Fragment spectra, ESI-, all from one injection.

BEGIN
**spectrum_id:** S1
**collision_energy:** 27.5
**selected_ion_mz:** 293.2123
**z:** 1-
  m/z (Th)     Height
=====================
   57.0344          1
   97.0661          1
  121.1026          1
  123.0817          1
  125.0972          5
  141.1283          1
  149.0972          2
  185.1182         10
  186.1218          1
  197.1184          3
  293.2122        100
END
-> [M-H]- of C18H30O3. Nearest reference: FA 18:3;O; the fit is partial. Only the carbons, unsaturation and extra oxygens of the chain are known. Class: fatty acid. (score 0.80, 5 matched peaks).
Fragment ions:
  125.0972 = C8H13O-
  141.1283 = C9H17O-
  149.0972 = C10H13O-
  185.1182 = C10H17O3-
  197.1184 = C11H17O3- (C7H12 lost)
  293.2122 = C18H29O3- precursor

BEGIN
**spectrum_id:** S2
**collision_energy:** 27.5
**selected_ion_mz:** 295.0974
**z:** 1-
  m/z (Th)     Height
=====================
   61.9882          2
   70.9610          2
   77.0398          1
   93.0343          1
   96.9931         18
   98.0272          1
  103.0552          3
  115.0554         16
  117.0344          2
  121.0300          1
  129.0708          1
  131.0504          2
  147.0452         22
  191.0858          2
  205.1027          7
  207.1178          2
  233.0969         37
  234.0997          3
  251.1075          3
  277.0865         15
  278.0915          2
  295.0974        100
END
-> The ion is C18H15O4-.
Fragment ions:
  96.9931 = C4HO3-
  103.0552 = C8H7-
  115.0554 = C9H7-
  117.0344 = C8H5O-
  131.0504 = C9H7O-
  147.0452 = C9H7O2-
  205.1027 = C16H13- (C2H2O4 lost)
  207.1178 = C16H15- (C2O4 lost)
  233.0969 = C17H13O- (CH2O3 lost)
  295.0974 = C18H15O4- precursor

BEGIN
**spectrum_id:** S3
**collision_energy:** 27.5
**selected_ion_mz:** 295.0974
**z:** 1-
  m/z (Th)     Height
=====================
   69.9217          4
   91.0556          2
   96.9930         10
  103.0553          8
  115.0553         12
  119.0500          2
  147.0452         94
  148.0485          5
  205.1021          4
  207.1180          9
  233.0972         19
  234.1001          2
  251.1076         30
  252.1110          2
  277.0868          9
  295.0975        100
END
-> The ion is C18H15O4-.
Fragment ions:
  96.9930 = C4HO3-
  103.0553 = C8H7-
  115.0553 = C9H7-
  147.0452 = C9H7O2-
  205.1021 = C16H13- (C2H2O4 lost)
  207.1180 = C16H15- (C2O4 lost)
  233.0972 = C17H13O- (CH2O3 lost)
  251.1076 = C17H15O2- (CO2 lost)
  277.0868 = C18H13O3- (H2O lost)
  295.0975 = C18H15O4- precursor

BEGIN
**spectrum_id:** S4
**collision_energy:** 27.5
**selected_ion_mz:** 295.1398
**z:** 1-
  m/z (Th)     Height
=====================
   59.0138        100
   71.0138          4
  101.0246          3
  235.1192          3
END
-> The ion is C12H23O8-.
Fragment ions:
  59.0138 = C2H3O2-

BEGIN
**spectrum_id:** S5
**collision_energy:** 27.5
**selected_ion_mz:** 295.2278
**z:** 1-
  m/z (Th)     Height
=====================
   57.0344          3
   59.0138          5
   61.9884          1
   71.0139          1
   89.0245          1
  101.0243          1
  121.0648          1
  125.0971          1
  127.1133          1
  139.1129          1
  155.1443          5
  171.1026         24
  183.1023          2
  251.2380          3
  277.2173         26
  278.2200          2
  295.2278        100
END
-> C18H32O3, [M-H]-: FA 18:2;O or an isomer (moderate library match). Belongs to fatty acid. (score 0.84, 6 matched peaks).
Fragment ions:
  59.0138 = C2H3O2-
  171.1026 = C9H15O3-
  277.2173 = C18H29O2- (H2O lost)
  295.2278 = C18H31O3- precursor

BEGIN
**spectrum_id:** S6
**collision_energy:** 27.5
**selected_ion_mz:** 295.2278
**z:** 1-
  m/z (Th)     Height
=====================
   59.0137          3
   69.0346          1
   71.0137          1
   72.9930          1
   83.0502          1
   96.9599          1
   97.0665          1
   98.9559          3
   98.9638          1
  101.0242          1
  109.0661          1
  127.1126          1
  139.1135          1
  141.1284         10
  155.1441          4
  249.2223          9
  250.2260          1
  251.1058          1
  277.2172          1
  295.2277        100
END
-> C18H32O3, [M-H]-: FA 18:2;O or an isomer (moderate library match). Only the carbons, unsaturation and extra oxygens of the chain are known. (fatty acid). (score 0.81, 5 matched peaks).
Fragment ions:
  127.1126 = C8H15O-
  141.1284 = C9H17O-
  155.1441 = C10H19O-
  249.2223 = C17H29O- (CH2O2 lost)
  277.2172 = C18H29O2- (H2O lost)
  295.2277 = C18H31O3- precursor

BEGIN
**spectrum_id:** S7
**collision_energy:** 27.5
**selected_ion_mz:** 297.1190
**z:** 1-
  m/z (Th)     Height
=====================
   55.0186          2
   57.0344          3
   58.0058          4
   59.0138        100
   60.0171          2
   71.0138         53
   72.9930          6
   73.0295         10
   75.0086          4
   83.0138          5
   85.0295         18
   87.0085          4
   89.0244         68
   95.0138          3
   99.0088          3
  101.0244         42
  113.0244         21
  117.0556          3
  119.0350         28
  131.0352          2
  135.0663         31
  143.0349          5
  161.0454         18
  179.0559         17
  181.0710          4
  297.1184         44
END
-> Likely formula C11H22O9 ([M-H]-, ion C11H21O9-).
Fragment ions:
  59.0138 = C2H3O2-
  71.0138 = C3H3O2-
  72.9930 = C2HO3-
  73.0295 = C3H5O2-
  75.0086 = C2H3O3-
  83.0138 = C4H3O2-
  85.0295 = C4H5O2-
  87.0085 = C3H3O3-
  89.0244 = C3H5O3-
  101.0244 = C4H5O3-
  113.0244 = C5H5O3-
  119.0350 = C4H7O4-
  135.0663 = C5H11O4-
  143.0349 = C6H7O4-
  161.0454 = C6H9O5-
  179.0559 = C6H11O6-
  297.1184 = C11H21O9- precursor

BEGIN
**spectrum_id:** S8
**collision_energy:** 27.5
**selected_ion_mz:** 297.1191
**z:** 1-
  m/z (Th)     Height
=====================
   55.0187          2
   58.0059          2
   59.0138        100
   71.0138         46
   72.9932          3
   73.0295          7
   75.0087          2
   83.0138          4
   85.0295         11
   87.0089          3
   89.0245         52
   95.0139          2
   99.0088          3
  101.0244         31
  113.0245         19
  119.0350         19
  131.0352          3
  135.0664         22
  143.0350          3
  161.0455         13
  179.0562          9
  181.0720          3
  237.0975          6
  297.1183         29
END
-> The ion is C11H21O9-.
Fragment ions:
  59.0138 = C2H3O2-
  71.0138 = C3H3O2-
  73.0295 = C3H5O2-
  83.0138 = C4H3O2-
  85.0295 = C4H5O2-
  89.0245 = C3H5O3-
  101.0244 = C4H5O3-
  113.0245 = C5H5O3-
  119.0350 = C4H7O4-
  135.0664 = C5H11O4-
  161.0455 = C6H9O5-
  179.0562 = C6H11O6-
  297.1183 = C11H21O9- precursor

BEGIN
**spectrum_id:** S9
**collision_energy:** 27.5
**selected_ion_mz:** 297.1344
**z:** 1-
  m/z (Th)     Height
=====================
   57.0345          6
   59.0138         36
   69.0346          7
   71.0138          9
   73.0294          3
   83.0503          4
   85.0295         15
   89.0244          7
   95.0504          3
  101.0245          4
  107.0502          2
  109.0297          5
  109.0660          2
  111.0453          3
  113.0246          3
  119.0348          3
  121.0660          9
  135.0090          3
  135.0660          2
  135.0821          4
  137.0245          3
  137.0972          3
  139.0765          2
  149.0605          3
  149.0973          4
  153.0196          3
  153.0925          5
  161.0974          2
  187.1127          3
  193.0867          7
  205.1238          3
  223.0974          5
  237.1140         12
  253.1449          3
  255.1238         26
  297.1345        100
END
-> The ion is C15H21O6-.
Fragment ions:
  57.0345 = C3H5O-
  59.0138 = C2H3O2-
  69.0346 = C4H5O-
  71.0138 = C3H3O2-
  73.0294 = C3H5O2-
  83.0503 = C5H7O-
  85.0295 = C4H5O2-
  89.0244 = C3H5O3-
  95.0504 = C6H7O-
  101.0245 = C4H5O3-
  107.0502 = C7H7O-
  109.0297 = C6H5O2-
  109.0660 = C7H9O-
  111.0453 = C6H7O2-
  113.0246 = C5H5O3-
  119.0348 = C4H7O4-
  121.0660 = C8H9O-
  135.0660 = C5H11O4-
  135.0821 = C9H11O-
  137.0245 = C7H5O3-
  137.0972 = C9H13O-
  139.0765 = C8H11O2-
  149.0605 = C9H9O2-
  149.0973 = C10H13O-
  153.0196 = C7H5O4-
  153.0925 = C9H13O2-
  161.0974 = C11H13O-
  187.1127 = C13H15O-
  193.0867 = C11H13O3-
  205.1238 = C13H17O2- (C2H4O4 lost)
  223.0974 = C12H15O4- (C3H6O2 lost)
  237.1140 = C13H17O4- (C2H4O2 lost)
  253.1449 = C14H21O4- (CO2 lost)
  255.1238 = C13H19O5- (C2H2O lost)
  297.1345 = C15H21O6- precursor

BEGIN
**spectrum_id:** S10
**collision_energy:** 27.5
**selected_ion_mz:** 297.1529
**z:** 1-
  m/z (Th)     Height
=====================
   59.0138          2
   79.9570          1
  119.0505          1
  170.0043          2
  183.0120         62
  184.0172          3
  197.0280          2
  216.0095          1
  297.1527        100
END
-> Likely formula C16H26O3S ([M-H]-, ion C16H25O3S-). Class: Benzene and substituted derivatives.
Fragment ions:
  183.0120 = C8H7O3S-
  297.1527 = C16H25O3S- precursor
Ranked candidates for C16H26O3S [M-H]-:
  4-decan-3-ylbenzenesulfonic acid, CCCCCCCC(CC)c1ccc(S(=O)(=O)O)cc1: 19%
  4-decan-2-ylbenzenesulfonic acid, CCCCCCCCC(C)c1ccc(S(=O)(=O)O)cc1: 7%
  4-decylbenzenesulfonic acid, CCCCCCCCCCc1ccc(S(=O)(=O)O)cc1: 5%
  4-decan-5-ylbenzenesulfonic acid, CCCCCC(CCCC)c1ccc(S(=O)(=O)O)cc1: 4%
  C10-LAS, CCCCCCC(CCC)c1ccc(S(=O)(=O)O)cc1: 4%
  something else: 61%

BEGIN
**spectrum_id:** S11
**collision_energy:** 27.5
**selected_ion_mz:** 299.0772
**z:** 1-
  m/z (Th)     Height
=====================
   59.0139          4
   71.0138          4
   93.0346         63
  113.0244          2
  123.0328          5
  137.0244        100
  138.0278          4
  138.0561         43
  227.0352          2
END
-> Likely formula C13H16O8 ([M-H]-, ion C13H15O8-). Class: Organooxygen compounds.
Fragment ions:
  93.0346 = C6H5O-
  137.0244 = C7H5O3-
Ranked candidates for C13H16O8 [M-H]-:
  Benzoic acid + 1O, O-Hex, O=C(O)c1ccc(OC2OC(CO)C(O)C(O)C2O)cc1: 15%
  something else: 85%

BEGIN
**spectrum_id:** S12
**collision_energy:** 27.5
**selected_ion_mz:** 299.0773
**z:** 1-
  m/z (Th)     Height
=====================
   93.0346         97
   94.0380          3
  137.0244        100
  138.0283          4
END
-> Likely formula C13H16O8 ([M-H]-, ion C13H15O8-). Class: Organooxygen compounds.
Fragment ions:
  93.0346 = C6H5O-
  137.0244 = C7H5O3-
Ranked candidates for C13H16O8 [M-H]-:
  Benzoic acid + 1O, O-Hex, O=C(O)c1ccc(OC2OC(CO)C(O)C(O)C2O)cc1: 15%
  something else: 85%

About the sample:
Organism listed for the study: Euonymus alatus
Acquired on: Q Exactive
Data set: Reference metabolome of Euonymus alatus, several tissues, redundant spectra removed
